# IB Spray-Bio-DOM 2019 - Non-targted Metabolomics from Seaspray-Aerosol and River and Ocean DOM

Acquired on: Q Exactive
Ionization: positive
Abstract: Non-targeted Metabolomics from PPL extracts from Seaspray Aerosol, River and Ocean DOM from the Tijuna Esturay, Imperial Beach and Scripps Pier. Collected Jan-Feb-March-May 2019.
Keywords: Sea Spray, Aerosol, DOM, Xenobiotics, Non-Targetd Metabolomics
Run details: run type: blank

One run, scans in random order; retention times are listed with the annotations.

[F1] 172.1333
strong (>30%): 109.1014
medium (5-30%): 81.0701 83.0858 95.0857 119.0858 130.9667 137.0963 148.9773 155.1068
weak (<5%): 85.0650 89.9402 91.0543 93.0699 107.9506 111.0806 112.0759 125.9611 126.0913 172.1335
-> Composition C9H18NO2+; not identified further. Confidence 1.00. tR 246 s.
Assigned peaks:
  172.1335: C9H18NO2+ precursor
  155.1068: C9H15O2+
  137.0963: C9H13O+
  119.0858: C9H11+
  111.0806: C7H11O+
  109.1014: C8H13+
  95.0857: C7H11+
  83.0858: C6H11+
  81.0701: C6H9+

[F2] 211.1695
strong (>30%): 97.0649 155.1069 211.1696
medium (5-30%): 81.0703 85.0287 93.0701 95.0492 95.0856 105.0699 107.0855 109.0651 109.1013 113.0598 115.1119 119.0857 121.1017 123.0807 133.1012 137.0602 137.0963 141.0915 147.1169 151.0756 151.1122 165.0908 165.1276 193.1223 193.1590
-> Composition C13H23O2+; not identified further. Confidence 1.00. tR 595 s.
Assigned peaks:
  211.1696: C13H23O2+ precursor
  193.1590: C13H21O+
  165.1276: C11H17O+
  155.1069: C9H15O2+
  151.1122: C10H15O+
  147.1169: C11H15+
  141.0915: C8H13O2+
  137.0963: C9H13O+
  133.1012: C10H13+
  123.0807: C8H11O+
  121.1017: C9H13+
  115.1119: C7H15O+
  113.0598: C6H9O2+
  109.1013: C8H13+
  109.0651: C7H9O+
  107.0855: C8H11+
  105.0699: C8H9+
  97.0649: C6H9O+
  95.0856: C7H11+
  95.0492: C6H7O+
  93.0701: C7H9+
  85.0287: C4H5O2+
  81.0703: C6H9+

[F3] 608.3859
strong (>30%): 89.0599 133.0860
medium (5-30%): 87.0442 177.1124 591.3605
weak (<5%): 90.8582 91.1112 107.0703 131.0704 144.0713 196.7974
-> Best structure, with high confidence: HO-PEG13-OH, OCCOCCOCCOCCOCCOCCOCCOCCOCCOCCOCCOCCOCCO (C26H54O14, [M+NH4]+). Confidence 0.97. tR 274 s.
Assigned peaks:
  591.3605: C26H55O14+
  177.1124: C8H17O4+ (piece *CCOCCOCCOCCO)
  133.0860: C6H13O3+ (piece *CCOCCOCCO)
  131.0704: C6H11O3+
  89.0599: C4H9O2+ (piece *CCOCCO)
  87.0442: C4H7O2+
Chance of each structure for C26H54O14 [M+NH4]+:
  HO-PEG13-OH, OCCOCCOCCOCCOCCOCCOCCOCCOCCOCCOCCOCCOCCO, p=0.97
  none of these, p=0.03

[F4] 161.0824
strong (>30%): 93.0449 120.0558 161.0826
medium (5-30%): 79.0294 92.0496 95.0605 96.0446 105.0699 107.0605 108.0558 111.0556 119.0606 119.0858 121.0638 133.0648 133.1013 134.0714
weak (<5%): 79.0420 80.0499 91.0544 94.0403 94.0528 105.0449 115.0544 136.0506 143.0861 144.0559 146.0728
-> Composition C8H9N4+; not identified further. Confidence 0.97. tR 3 s.
Assigned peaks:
  161.0826: C8H9N4+ precursor
  134.0714: C7H8N3+
  121.0638: C6H7N3+•
  120.0558: C6H6N3+
  119.0606: C7H7N2+
  108.0558: C5H6N3+
  107.0605: C6H7N2+
  95.0605: C5H7N2+
  93.0449: C5H5N2+
  92.0496: C6H6N+
  79.0294: C4H3N2+

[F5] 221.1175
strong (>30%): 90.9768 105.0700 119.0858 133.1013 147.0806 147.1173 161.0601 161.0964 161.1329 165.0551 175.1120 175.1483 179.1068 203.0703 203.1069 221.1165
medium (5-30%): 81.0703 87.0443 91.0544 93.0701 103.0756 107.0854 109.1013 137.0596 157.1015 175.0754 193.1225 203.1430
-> C13H17O3+; most likely C13H16O3 as [M+H]+. No structure assigned. Confidence 0.78. tR 47 s.
Assigned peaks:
  221.1165: C13H17O3+ precursor
  203.1069: C13H15O2+
  193.1225: C12H17O2+
  179.1068: C11H15O2+
  175.1120: C12H15O+
  175.0754: C11H11O2+
  165.0551: C9H9O3+
  161.0964: C11H13O+
  161.0601: C10H9O2+
  157.1015: C12H13+
  147.1173: C11H15+
  147.0806: C10H11O+
  137.0596: C8H9O2+
  133.1013: C10H13+
  119.0858: C9H11+
  109.1013: C8H13+
  107.0854: C8H11+
  105.0700: C8H9+
  103.0756: C5H11O2+
  93.0701: C7H9+
  91.0544: C7H7+
  87.0443: C4H7O2+
  81.0703: C6H9+

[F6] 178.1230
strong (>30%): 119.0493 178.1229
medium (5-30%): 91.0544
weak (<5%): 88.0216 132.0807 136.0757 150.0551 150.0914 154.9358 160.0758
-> Composition C11H16NO+; not identified further. Confidence 1.00. tR 40 s.
Assigned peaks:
  178.1229: C11H16NO+ precursor
  119.0493: C8H7O+
  91.0544: C7H7+
Chance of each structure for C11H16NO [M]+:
  [(E)-2-(4-hydroxyphenyl)ethenyl]-trimethylazanium, C[N+](C)(C)C=Cc1ccc(O)cc1, p=0.12
  trimethyl(phenacyl)azanium, C[N+](C)(C)CC(=O)c1ccccc1, p=0.10
  trimethyl-(4-methylbenzoyl)azanium, Cc1ccc(C(=O)[N+](C)(C)C)cc1, p=0.06
  (2-formylphenyl)methyl-trimethylazanium, C[N+](C)(C)Cc1ccccc1C=O, p=0.05
  none of these, p=0.67

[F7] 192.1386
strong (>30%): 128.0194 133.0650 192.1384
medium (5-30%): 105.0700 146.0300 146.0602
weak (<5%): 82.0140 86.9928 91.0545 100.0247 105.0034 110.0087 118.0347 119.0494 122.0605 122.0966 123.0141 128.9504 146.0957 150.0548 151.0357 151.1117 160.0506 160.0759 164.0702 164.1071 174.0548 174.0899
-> Composition C12H18NO+; not identified further. Confidence 0.96. tR 40 s.
Assigned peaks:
  192.1384: C12H18NO+ precursor
  164.1071: C10H14NO+
  133.0650: C9H9O+
  119.0494: C8H7O+
  105.0700: C8H9+

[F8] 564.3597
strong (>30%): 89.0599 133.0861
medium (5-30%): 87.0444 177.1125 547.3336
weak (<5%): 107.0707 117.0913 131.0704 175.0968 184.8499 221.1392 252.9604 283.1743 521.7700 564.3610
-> C24H50O13, seen as [M+NH4]+. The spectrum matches dodecaethylene glycol, OCCOCCOCCOCCOCCOCCOCCOCCOCCOCCOCCOCCO (MSI level 2). Class: Organic oxygen compounds / Organooxygen compounds. tR 265 s.
Assigned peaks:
  564.3610: C24H54NO13+ precursor
  547.3336: C24H51O13+
  221.1392: C10H21O5+ (piece *CCOCCOCCOCCOCCO)
  177.1125: C8H17O4+ (piece *CCOCCOCCOCCO)
  175.0968: C8H15O4+
  133.0861: C6H13O3+ (piece *CCOCCOCCO)
  131.0704: C6H11O3+
  117.0913: C6H13O2+
  89.0599: C4H9O2+ (piece *CCOCCO)
  87.0444: C4H7O2+

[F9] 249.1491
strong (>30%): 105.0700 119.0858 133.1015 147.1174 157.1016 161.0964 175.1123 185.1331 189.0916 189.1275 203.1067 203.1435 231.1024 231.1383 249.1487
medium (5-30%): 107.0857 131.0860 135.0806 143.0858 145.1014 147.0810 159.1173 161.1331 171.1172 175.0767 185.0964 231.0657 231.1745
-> C15H21O3+; most likely C15H20O3 as [M+H]+. No structure assigned. Likely class: Prenol lipids. Confidence 0.78. tR 31 s.
Assigned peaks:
  249.1487: C15H21O3+ precursor
  231.1383: C15H19O2+
  203.1435: C14H19O+
  203.1067: C13H15O2+
  189.1275: C13H17O+
  189.0916: C12H13O2+
  185.1331: C14H17+
  185.0964: C13H13O+
  175.1123: C12H15O+
  171.1172: C13H15+
  161.1331: C12H17+
  161.0964: C11H13O+
  159.1173: C12H15+
  157.1016: C12H13+
  147.1174: C11H15+
  147.0810: C10H11O+
  145.1014: C11H13+
  143.0858: C11H11+
  135.0806: C9H11O+
  133.1015: C10H13+
  131.0860: C10H11+
  119.0858: C9H11+
  107.0857: C8H11+
  105.0700: C8H9+

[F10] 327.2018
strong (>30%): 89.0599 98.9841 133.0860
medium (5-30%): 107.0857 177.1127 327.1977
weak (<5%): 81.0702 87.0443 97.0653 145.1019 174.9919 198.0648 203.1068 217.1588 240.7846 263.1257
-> Best structure, with high confidence: heptaethylene glycol, OCCOCCOCCOCCOCCOCCOCCO (C14H30O8, [M+H]+). Likely class: Organooxygen compounds. Confidence 0.95. tR 196 s.
Assigned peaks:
  177.1127: C8H17O4+ (piece *CCOCCOCCOCCO)
  133.0860: C6H13O3+ (piece *CCOCCOCCO)
  107.0857: C8H11+
  89.0599: C4H9O2+ (piece *CCOCCO)
  81.0702: C6H9+
Chance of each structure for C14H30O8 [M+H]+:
  heptaethylene glycol, OCCOCCOCCOCCOCCOCCOCCO, p=0.95
  none of these, p=0.05

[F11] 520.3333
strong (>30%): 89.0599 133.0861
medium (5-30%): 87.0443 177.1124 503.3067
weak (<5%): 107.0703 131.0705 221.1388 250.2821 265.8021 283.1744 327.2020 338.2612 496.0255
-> C22H46O12, seen as [M+NH4]+. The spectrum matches undecaethylene glycol, OCCOCCOCCOCCOCCOCCOCCOCCOCCOCCOCCO (MSI level 2). Class: Organic oxygen compounds / Organooxygen compounds. tR 254 s.
Assigned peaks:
  503.3067: C22H47O12+
  221.1388: C10H21O5+ (piece *CCOCCOCCOCCOCCO)
  177.1124: C8H17O4+ (piece *CCOCCOCCOCCO)
  133.0861: C6H13O3+ (piece *CCOCCOCCO)
  131.0705: C6H11O3+
  89.0599: C4H9O2+ (piece *CCOCCO)
  87.0443: C4H7O2+

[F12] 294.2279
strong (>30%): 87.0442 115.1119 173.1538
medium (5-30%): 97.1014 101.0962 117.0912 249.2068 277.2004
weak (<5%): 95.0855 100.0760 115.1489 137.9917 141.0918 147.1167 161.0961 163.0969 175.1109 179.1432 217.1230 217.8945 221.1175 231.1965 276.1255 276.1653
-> C14H32NO5+; most likely C14H28O5 as [M+NH4]+. No structure assigned. Confidence 0.98. tR 587 s.
Assigned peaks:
  277.2004: C14H29O5+
  249.2068: C13H29O4+
  173.1538: C10H21O2+
  117.0912: C6H13O2+
  115.1119: C7H15O+
  101.0962: C6H13O+
  97.1014: C7H13+
  87.0442: C4H7O2+
Chance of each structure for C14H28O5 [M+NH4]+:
  2-[2-(2-butoxypropoxy)propoxy]propyl formate, CCCCOC(C)COC(C)COC(C)COC=O, p=0.09
  CCCCOCC(C)OCC(C)OCC(C)OC=O (in silico), p=0.07
  CCCCOCCCOCCCOCCCOC=O (in silico), p=0.03
  2-[2-(2-butan-2-yloxypropoxy)propoxy]propyl formate, CCC(C)OC(C)COC(C)COC(C)COC=O, p=0.03
  none of these, p=0.78

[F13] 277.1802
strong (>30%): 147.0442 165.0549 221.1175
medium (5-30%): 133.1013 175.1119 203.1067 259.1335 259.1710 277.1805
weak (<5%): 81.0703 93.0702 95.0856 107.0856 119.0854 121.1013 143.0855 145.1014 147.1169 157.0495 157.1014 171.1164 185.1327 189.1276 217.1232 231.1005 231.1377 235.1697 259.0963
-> Composition C17H25O3+; not identified further. Confidence 1.00. tR 602 s.
Assigned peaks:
  277.1805: C17H25O3+ precursor
  235.1697: C15H23O2+
  231.1377: C15H19O2+
  221.1175: C13H17O3+
  203.1067: C13H15O2+
  175.1119: C12H15O+
  165.0549: C9H9O3+
  147.0442: C9H7O2+
  145.1014: C11H13+
  133.1013: C10H13+
  121.1013: C9H13+
  93.0702: C7H9+
  81.0703: C6H9+

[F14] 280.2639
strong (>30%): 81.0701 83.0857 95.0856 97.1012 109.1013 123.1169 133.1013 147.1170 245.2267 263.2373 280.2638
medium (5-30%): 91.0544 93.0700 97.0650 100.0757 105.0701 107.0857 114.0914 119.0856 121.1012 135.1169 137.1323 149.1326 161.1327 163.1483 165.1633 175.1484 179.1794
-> Composition C18H34NO+; not identified further. Likely class: Fatty Acyls. Confidence 0.99. tR 605 s.
Assigned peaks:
  280.2638: C18H34NO+ precursor
  263.2373: C18H31O+
  245.2267: C18H29+
  179.1794: C13H23+
  165.1633: C12H21+
  163.1483: C12H19+
  149.1326: C11H17+
  147.1170: C11H15+
  137.1323: C10H17+
  135.1169: C10H15+
  133.1013: C10H13+
  123.1169: C9H15+
  121.1012: C9H13+
  119.0856: C9H11+
  114.0914: C6H12NO+
  109.1013: C8H13+
  107.0857: C8H11+
  105.0701: C8H9+
  100.0757: C5H10NO+
  97.1012: C7H13+
  97.0650: C6H9O+
  95.0856: C7H11+
  93.0700: C7H9+
  91.0544: C7H7+
  83.0857: C6H11+
  81.0701: C6H9+

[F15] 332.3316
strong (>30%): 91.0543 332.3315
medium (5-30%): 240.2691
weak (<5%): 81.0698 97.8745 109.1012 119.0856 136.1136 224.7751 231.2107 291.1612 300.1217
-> Composition C23H42N+; not identified further. Likely class: Benzene and substituted derivatives. Confidence 1.00. tR 566 s.
Assigned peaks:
  332.3315: C23H42N+ precursor
  240.2691: C16H34N+
  119.0856: C9H11+
  91.0543: C7H7+

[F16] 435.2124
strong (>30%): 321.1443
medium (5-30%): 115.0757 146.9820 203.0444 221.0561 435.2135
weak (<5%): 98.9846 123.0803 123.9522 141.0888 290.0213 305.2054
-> C18H37NaO8P+; most likely C18H37O8P as [M+Na]+. No structure assigned. Confidence 0.98. tR 611 s.
Assigned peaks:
  435.2135: C18H37NaO8P+ precursor
  321.1443: C12H27NaO6P+
  221.0561: C6H15NaO5P+
  203.0444: C6H13NaO4P+
  146.9820: C2H5NaO4P+
  115.0757: C6H11O2+
Chance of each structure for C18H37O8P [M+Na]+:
  bis(2-butoxyethyl) 2-(4-oxobutoxy)ethyl phosphate, CCCCOCCOP(=O)(OCCOCCCC)OCCOCCCC=O, p=0.11
  CCCCOCCOP(=O)(OCCOCCCC)OCCOC(=O)CCC (in silico), p=0.08
  CCCCOCCOP(=O)(OCCOCCCC)OCCOC(=O)C(C)C (in silico), p=0.03
  none of these, p=0.78

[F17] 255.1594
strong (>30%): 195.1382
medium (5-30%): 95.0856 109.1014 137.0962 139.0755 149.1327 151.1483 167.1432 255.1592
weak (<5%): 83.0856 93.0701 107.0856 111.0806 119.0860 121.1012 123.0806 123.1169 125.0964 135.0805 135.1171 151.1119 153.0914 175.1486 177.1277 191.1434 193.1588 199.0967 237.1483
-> Composition C14H23O4+; not identified further. Confidence 0.99. tR 504 s.
Assigned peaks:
  255.1592: C14H23O4+ precursor
  195.1382: C12H19O2+
  191.1434: C13H19O+
  167.1432: C11H19O+
  151.1483: C11H19+
  149.1327: C11H17+
  139.0755: C8H11O2+
  137.0962: C9H13O+
  135.0805: C9H11O+
  125.0964: C8H13O+
  109.1014: C8H13+
  95.0856: C7H11+

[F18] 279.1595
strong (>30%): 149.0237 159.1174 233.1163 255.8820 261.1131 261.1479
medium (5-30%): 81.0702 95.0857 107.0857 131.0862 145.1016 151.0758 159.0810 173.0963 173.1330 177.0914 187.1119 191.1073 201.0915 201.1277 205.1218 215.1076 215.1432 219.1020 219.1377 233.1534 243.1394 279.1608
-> C16H23O4+; most likely C16H22O4 as [M+H]+. No structure assigned. Confidence 0.93. tR 30 s.
Assigned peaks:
  279.1608: C16H23O4+ precursor
  233.1534: C15H21O2+
  219.1377: C14H19O2+
  219.1020: C13H15O3+
  215.1432: C15H19O+
  215.1076: C14H15O2+
  205.1218: C13H17O2+
  201.1277: C14H17O+
  201.0915: C13H13O2+
  191.1073: C12H15O2+
  187.1119: C13H15O+
  177.0914: C11H13O2+
  173.1330: C13H17+
  173.0963: C12H13O+
  159.1174: C12H15+
  159.0810: C11H11O+
  151.0758: C9H11O2+
  149.0237: C8H5O3+
  145.1016: C11H13+
  131.0862: C10H11+
  107.0857: C8H11+
  95.0857: C7H11+
  81.0702: C6H9+
Chance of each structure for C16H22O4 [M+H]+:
  Dibutyl phthalate, CCCCOC(=O)c1ccccc1C(=O)OCCCC, p=0.28
  2-[4-(carboxymethyl)-2,5-di(propan-2-yl)phenyl]acetic acid, CC(C)c1cc(CC(=O)O)c(C(C)C)cc1CC(=O)O, p=0.06
  Alpiniaterpene A, C=C1CCC(C(C)C(=O)O)C2C=C(C(=O)OC)CCC12, p=0.05
  2-[5-(carboxymethyl)-2,4-di(propan-2-yl)phenyl]acetic acid, CC(C)c1cc(C(C)C)c(CC(=O)O)cc1CC(=O)O, p=0.04
  none of these, p=0.57

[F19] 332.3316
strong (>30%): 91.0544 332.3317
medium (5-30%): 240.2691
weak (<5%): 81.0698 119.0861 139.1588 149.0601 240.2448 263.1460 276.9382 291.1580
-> Benzyl-dimethyl-tetradecylammonium, CCCCCCCCCCCCCC[N+](C)(C)Cc1ccccc1 or a close isomer (C23H42N, [M]+). Confidence 0.97. tR 599 s.
Assigned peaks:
  332.3317: C23H42N+ precursor
  240.2691: C16H34N+
  119.0861: C9H11+
  91.0544: C7H7+
Chance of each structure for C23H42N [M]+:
  Benzyl-dimethyl-tetradecylammonium, CCCCCCCCCCCCCC[N+](C)(C)Cc1ccccc1, p=0.97
  none of these, p=0.03

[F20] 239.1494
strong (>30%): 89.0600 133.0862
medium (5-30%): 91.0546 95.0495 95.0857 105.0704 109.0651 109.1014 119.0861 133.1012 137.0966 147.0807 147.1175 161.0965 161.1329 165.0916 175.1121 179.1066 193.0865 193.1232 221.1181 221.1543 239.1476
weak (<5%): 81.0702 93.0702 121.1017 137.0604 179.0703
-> Composition C10H23O6+; not identified further. Possibly formed in the source. Confidence 1.00. tR 144 s.
Assigned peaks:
  239.1476: C10H23O6+ precursor
  137.0966: C9H13O+
  137.0604: C8H9O2+
  133.0862: C6H13O3+
  121.1017: C9H13+
  119.0861: C9H11+
  109.1014: C8H13+
  109.0651: C7H9O+
  105.0704: C8H9+
  95.0857: C7H11+
  95.0495: C6H7O+
  93.0702: C7H9+
  91.0546: C7H7+
  89.0600: C4H9O2+
  81.0702: C6H9+

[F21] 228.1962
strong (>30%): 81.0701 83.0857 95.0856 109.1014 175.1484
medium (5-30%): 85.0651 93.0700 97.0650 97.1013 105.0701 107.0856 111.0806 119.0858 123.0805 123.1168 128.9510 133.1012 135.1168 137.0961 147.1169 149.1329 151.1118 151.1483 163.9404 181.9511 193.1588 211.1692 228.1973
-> Composition C13H26NO2+; not identified further. Likely class: Fatty Acyls. Confidence 1.00. tR 486 s.
Assigned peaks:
  228.1973: C13H26NO2+ precursor
  211.1692: C13H23O2+
  193.1588: C13H21O+
  175.1484: C13H19+
  151.1483: C11H19+
  151.1118: C10H15O+
  149.1329: C11H17+
  147.1169: C11H15+
  135.1168: C10H15+
  133.1012: C10H13+
  123.1168: C9H15+
  123.0805: C8H11O+
  119.0858: C9H11+
  111.0806: C7H11O+
  109.1014: C8H13+
  107.0856: C8H11+
  105.0701: C8H9+
  97.1013: C7H13+
  97.0650: C6H9O+
  95.0856: C7H11+
  93.0700: C7H9+
  85.0651: C5H9O+
  83.0857: C6H11+
  81.0701: C6H9+
